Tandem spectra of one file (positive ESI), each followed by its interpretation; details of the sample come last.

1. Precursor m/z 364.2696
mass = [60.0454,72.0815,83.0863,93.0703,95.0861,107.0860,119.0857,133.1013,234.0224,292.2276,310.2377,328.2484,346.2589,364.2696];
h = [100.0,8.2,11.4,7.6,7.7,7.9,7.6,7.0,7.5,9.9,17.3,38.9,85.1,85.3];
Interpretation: Ion C18H38NO6+, likely [M+H]+ of C18H37NO6; structure open. Likely class: Pyrrolidines. Energy setting: 27.5.
Peak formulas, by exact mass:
60.0454 = C2H6NO+
72.0815 = C4H10N+
83.0863 = C6H11+
93.0703 = C7H9+
95.0861 = C7H11+
107.0860 = C8H11+
119.0857 = C9H11+
133.1013 = C10H13+
292.2276 = C18H30NO2+ (H8O4 lost)
310.2377 = C18H32NO3+ (3 H2O lost)
328.2484 = C18H34NO4+ (2 H2O lost)
346.2589 = C18H36NO5+ (H2O lost)
364.2696 = precursor

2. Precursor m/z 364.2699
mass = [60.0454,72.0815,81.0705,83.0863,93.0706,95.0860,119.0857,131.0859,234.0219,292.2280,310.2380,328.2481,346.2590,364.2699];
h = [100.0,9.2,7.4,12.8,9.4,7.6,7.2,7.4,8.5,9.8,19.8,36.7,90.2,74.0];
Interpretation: Ion C18H38NO6+, likely [M+H]+ of C18H37NO6; structure open. Energy setting: 27.5.
Peak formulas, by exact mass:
60.0454 = C2H6NO+
72.0815 = C4H10N+
81.0705 = C6H9+
83.0863 = C6H11+
93.0706 = C7H9+
95.0860 = C7H11+
119.0857 = C9H11+
131.0859 = C10H11+
292.2280 = C18H30NO2+ (H8O4 lost)
310.2380 = C18H32NO3+ (3 H2O lost)
328.2481 = C18H34NO4+ (2 H2O lost)
346.2590 = C18H36NO5+ (H2O lost)
364.2699 = precursor

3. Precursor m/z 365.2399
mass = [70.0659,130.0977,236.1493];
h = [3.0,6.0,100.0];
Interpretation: Not annotated. Energy setting: 27.5.

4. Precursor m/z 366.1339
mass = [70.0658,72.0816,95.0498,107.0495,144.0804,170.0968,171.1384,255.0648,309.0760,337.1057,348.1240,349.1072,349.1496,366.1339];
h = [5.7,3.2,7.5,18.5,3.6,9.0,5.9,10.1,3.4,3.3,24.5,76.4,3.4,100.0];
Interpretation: Ion formula C21H20NO5+; adduct and structure open. Energy setting: 27.5.
Peak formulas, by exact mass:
70.0658 = C4H8N+
72.0816 = C4H10N+
95.0498 = C6H7O+
107.0495 = C7H7O+
144.0804 = C10H10N+
170.0968 = C12H12N+ (C9H8O5 lost)
255.0648 = C15H11O4+ (C6H9NO lost)
309.0760 = C18H13O5+ (C3H7N lost)
348.1240 = C21H18NO4+ (H2O lost)
349.1072 = C21H17O5+ (NH3 lost)
366.1339 = precursor

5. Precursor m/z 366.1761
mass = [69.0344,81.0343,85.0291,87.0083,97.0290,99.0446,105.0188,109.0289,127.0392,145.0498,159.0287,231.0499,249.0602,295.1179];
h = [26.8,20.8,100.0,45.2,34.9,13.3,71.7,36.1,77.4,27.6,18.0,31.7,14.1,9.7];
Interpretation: Ion C15H28NO9+, likely [M+NH4]+ of C15H24O9; structure open. Energy setting: 27.5.
Peak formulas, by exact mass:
69.0344 = C4H5O+
81.0343 = C5H5O+
85.0291 = C4H5O2+
87.0083 = C3H3O3+
97.0290 = C5H5O2+
99.0446 = C5H7O2+
105.0188 = C3H5O4+
109.0289 = C6H5O2+
127.0392 = C6H7O3+
145.0498 = C6H9O4+
159.0287 = C6H7O5+
249.0602 = C9H13O8+ (C6H15NO lost)
295.1179 = C15H19O6+ (H9NO3 lost)
Possible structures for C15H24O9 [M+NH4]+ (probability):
CCC=CCCOC1OC(COC(=O)CC(=O)O)C(O)C(O)C1O 43%
something else 57%

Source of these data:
Study organism: Selaginella moellendorffii
Mass spectrometer: Q Exactive
Project: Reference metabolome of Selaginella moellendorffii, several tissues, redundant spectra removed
